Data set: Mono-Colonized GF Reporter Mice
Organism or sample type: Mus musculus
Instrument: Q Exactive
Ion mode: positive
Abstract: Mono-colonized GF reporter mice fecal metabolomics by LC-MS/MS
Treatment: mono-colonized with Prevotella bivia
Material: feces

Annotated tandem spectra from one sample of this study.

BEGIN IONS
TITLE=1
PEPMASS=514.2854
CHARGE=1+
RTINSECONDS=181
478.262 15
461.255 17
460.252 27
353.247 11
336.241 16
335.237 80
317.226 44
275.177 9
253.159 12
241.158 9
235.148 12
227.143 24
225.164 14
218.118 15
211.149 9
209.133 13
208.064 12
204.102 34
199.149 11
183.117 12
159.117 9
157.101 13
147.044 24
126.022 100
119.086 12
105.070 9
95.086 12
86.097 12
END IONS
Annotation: Likely formula C26H43NO7S ([M+H]+, ion C26H44NO7S+). Class: Steroids and steroid derivatives. (p = 0.86).
Ranked candidates for C26H43NO7S [M+H]+: 0.30 7-oxo-taurodeoxycholate, CC(CCC(=O)NCCS(=O)(=O)O)C1CCC2C3C(=O)CC4CC(O)CCC4(C)C3CC(O)C12C; 0.70 something else
Peak assignments: 86.097 C5H12N+; 95.086 C7H11+; 105.070 C8H9+; 119.086 C9H11+; 126.022 C2H8NO3S+; 147.044 C9H7O2+; 157.101 C12H13+; 159.117 C12H15+; 183.117 C14H15+; 199.149 C15H19+; 204.102 C12H14NO2+; 208.064 C7H14NO4S+; 209.133 C16H17+; 211.149 C16H19+; 218.118 C13H16NO2+; 225.164 C17H21+; 227.143 C16H19O+; 235.148 C18H19+; 241.158 C17H21O+; 253.159 C18H21O+; 317.226 C24H29+; 335.237 C24H31O+; 353.247 C24H33O2+; 460.252 C26H38NO4S+ loss of 3 H2O; 478.262 C26H40NO5S+ loss of 2 H2O

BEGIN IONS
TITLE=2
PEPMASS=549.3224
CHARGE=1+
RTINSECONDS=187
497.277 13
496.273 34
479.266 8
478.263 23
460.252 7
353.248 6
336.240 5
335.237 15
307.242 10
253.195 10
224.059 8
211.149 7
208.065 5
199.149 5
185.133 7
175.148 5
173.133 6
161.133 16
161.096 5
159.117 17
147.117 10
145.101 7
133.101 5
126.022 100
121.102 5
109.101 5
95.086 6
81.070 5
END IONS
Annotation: Likely formula C26H45NO8S ([M+NH4]+, ion C26H49N2O8S+). (p = 0.80).
Ranked candidates for C26H45NO8S [M+NH4]+: 0.15 CC(CC(O)C(=O)NCCS(=O)(=O)O)C1CC(O)C2C3C(O)CC4CC(O)CCC4(C)C3CCC12C; 0.08 CC(CC(O)C(=O)NCCS(=O)(=O)O)C1CCC2C3C(O)C(O)C4CC(O)CCC4(C)C3CCC12C (in silico); 0.77 something else
Peak assignments: 81.070 C6H9+; 95.086 C7H11+; 109.101 C8H13+; 121.102 C9H13+; 126.022 C2H8NO3S+; 133.101 C10H13+; 145.101 C11H13+; 147.117 C11H15+; 159.117 C12H15+; 161.096 C11H13O+; 161.133 C12H17+; 173.133 C13H17+; 175.148 C13H19+; 185.133 C14H17+; 199.149 C15H19+; 208.065 C7H14NO4S+; 211.149 C16H19+; 224.059 C7H14NO5S+; 253.195 C19H25+; 460.252 C26H38NO4S+ loss of H11NO4; 478.263 C26H40NO5S+ loss of H9NO3; 496.273 C26H42NO6S+ loss of 2 H2O + NH3

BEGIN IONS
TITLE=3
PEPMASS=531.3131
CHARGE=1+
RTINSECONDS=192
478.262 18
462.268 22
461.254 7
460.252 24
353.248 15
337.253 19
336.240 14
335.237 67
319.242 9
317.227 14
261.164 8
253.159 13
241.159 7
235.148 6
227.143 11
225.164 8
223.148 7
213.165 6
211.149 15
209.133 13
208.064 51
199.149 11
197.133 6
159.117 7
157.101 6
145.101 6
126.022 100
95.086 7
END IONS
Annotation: Ion formula probably C26H47N2O7S+. Class: Steroids and steroid derivatives. (p = 0.67).
Ranked candidates for C26H43NO7S [M+NH4]+: 0.14 CC(CCC(=O)NCCS(=O)(=O)O)C1CCC2C3C(=O)C(O)C4CC(O)CCC4(C)C3CCC12C (in silico); 0.86 something else
Peak assignments: 95.086 C7H11+; 126.022 C2H8NO3S+; 145.101 C11H13+; 157.101 C12H13+; 159.117 C12H15+; 197.133 C15H17+; 199.149 C15H19+; 208.064 C7H14NO4S+; 211.149 C16H19+; 213.165 C16H21+; 225.164 C17H21+; 227.143 C16H19O+; 241.159 C17H21O+; 460.252 C26H38NO4S+ loss of H9NO3; 478.262 C26H40NO5S+ loss of 2 H2O + NH3

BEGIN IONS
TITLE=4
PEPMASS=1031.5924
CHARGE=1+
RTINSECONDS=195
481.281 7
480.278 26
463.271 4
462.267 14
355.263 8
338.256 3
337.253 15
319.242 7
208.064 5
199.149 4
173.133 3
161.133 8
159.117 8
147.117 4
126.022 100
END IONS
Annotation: Ion formula C52H91N2O14S2+; adduct and structure open. Class: Steroids and steroid derivatives. (p = 1.00).
Ranked candidates for C26H45NO7S [2M+H]+: 0.30 taurohyocholic acid, CC(CCC(=O)NCCS(=O)(=O)O)C1CCC2C3C(O)C(O)C4CC(O)CCC4(C)C3CCC12C; 0.70 something else
Peak assignments: 126.022 C2H8NO3S+; 147.117 C11H15+; 159.117 C12H15+; 161.133 C12H17+; 208.064 C7H14NO4S+; 355.263 C24H35O2+; 462.267 C26H40NO4S+

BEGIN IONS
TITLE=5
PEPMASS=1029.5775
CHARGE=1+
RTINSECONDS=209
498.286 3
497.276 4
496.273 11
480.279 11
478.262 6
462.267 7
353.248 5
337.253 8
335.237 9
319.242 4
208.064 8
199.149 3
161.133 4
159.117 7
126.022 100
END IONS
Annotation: Unassigned.

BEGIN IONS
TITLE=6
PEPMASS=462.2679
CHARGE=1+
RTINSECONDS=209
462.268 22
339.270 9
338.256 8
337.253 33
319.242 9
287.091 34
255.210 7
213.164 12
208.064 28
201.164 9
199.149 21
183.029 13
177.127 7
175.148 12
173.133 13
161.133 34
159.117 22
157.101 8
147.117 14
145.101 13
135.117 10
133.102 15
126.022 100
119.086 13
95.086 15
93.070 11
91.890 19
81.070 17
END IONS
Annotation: Ion formula C26H40NO4S+; adduct and structure open. May be an in-source fragment. (p = 0.91).
Peak assignments: 81.070 C6H9+; 93.070 C7H9+; 95.086 C7H11+; 119.086 C9H11+; 126.022 C2H8NO3S+; 133.102 C10H13+; 135.117 C10H15+; 145.101 C11H13+; 147.117 C11H15+; 157.101 C12H13+; 159.117 C12H15+; 161.133 C12H17+; 173.133 C13H17+; 175.148 C13H19+; 177.127 C12H17O+; 199.149 C15H19+; 201.164 C15H21+; 208.064 C7H14NO4S+; 213.164 C16H21+; 255.210 C19H27+; 319.242 C24H31+; 337.253 C24H33O+; 339.270 C24H35O+; 462.268 precursor

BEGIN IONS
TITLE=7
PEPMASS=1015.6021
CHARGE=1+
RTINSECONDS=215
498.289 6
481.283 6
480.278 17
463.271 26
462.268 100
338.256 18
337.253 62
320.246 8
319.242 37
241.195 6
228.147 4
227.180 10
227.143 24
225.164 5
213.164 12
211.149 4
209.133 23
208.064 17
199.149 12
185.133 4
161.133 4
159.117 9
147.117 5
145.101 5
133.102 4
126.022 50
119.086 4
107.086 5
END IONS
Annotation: Not annotated.

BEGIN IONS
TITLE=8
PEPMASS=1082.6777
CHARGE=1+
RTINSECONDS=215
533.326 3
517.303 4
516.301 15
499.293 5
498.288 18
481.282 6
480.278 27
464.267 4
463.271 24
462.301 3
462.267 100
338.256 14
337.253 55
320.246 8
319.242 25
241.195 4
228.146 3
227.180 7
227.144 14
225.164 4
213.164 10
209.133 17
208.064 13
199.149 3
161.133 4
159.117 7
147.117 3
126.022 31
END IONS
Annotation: Unassigned.

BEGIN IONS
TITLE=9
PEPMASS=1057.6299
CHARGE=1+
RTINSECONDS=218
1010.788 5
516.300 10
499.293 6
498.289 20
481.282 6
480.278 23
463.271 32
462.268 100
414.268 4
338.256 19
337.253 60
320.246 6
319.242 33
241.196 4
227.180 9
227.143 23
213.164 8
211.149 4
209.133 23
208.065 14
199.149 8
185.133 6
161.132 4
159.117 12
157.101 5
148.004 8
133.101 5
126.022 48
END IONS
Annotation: Unassigned.

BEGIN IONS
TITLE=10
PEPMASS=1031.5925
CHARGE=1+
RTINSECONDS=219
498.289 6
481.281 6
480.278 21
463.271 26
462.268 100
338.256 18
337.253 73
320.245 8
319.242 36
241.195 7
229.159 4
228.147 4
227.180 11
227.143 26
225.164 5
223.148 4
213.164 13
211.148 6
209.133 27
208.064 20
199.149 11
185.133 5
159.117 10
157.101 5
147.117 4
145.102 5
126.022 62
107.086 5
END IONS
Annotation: Ion formula C52H91N2O14S2+; adduct and structure open. Class: Steroids and steroid derivatives. (p = 1.00).
Ranked candidates for C26H45NO7S [2M+H]+: 0.30 taurohyocholic acid, CC(CCC(=O)NCCS(=O)(=O)O)C1CCC2C3C(O)C(O)C4CC(O)CCC4(C)C3CCC12C; 0.70 something else
Peak assignments: 107.086 C8H11+; 126.022 C2H8NO3S+; 145.102 C11H13+; 147.117 C11H15+; 157.101 C12H13+; 159.117 C12H15+; 185.133 C14H17+; 199.149 C15H19+; 208.064 C7H14NO4S+; 211.148 C16H19+; 213.164 C16H21+; 225.164 C17H21+; 227.143 C16H19O+; 227.180 C17H23+; 241.195 C18H25+; 462.268 C26H40NO4S+; 480.278 C26H42NO5S+

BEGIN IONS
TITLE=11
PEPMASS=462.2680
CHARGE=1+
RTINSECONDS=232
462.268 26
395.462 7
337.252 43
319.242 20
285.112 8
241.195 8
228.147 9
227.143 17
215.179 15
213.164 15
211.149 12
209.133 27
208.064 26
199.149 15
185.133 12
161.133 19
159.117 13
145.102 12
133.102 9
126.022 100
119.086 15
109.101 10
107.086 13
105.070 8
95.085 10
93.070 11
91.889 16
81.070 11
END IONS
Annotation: Ion formula probably C26H40NO4S+. (p = 0.64).
Peak assignments: 81.070 C6H9+; 93.070 C7H9+; 95.085 C7H11+; 105.070 C8H9+; 107.086 C8H11+; 109.101 C8H13+; 119.086 C9H11+; 126.022 C2H8NO3S+; 133.102 C10H13+; 145.102 C11H13+; 159.117 C12H15+; 161.133 C12H17+; 185.133 C14H17+; 199.149 C15H19+; 208.064 C7H14NO4S+; 209.133 C16H17+; 211.149 C16H19+; 213.164 C16H21+; 215.179 C16H23+; 227.143 C16H19O+; 241.195 C18H25+; 285.112 C17H17O4+; 319.242 C24H31+; 337.252 C24H33O+; 462.268 precursor

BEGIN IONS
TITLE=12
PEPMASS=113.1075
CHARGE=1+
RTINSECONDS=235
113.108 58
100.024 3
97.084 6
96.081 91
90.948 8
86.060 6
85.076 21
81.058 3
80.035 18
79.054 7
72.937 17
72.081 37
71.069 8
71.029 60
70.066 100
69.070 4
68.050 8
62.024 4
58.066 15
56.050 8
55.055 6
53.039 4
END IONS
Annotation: Ion formula C6H13N2+; adduct and structure open. (p = 1.00).
Peak assignments: 55.055 C4H7+ loss of C2H6N2; 56.050 C3H6N+ loss of C3H7N; 58.066 C3H8N+ loss of C3H5N; 68.050 C4H6N+ loss of C2H7N; 69.070 C5H9+ loss of CH4N2; 70.066 C4H8N+ loss of C2H5N; 72.081 C4H10N+ loss of C2H3N; 85.076 C4H9N2+ loss of C2H4; 96.081 C6H10N+ loss of NH3; 113.108 precursor
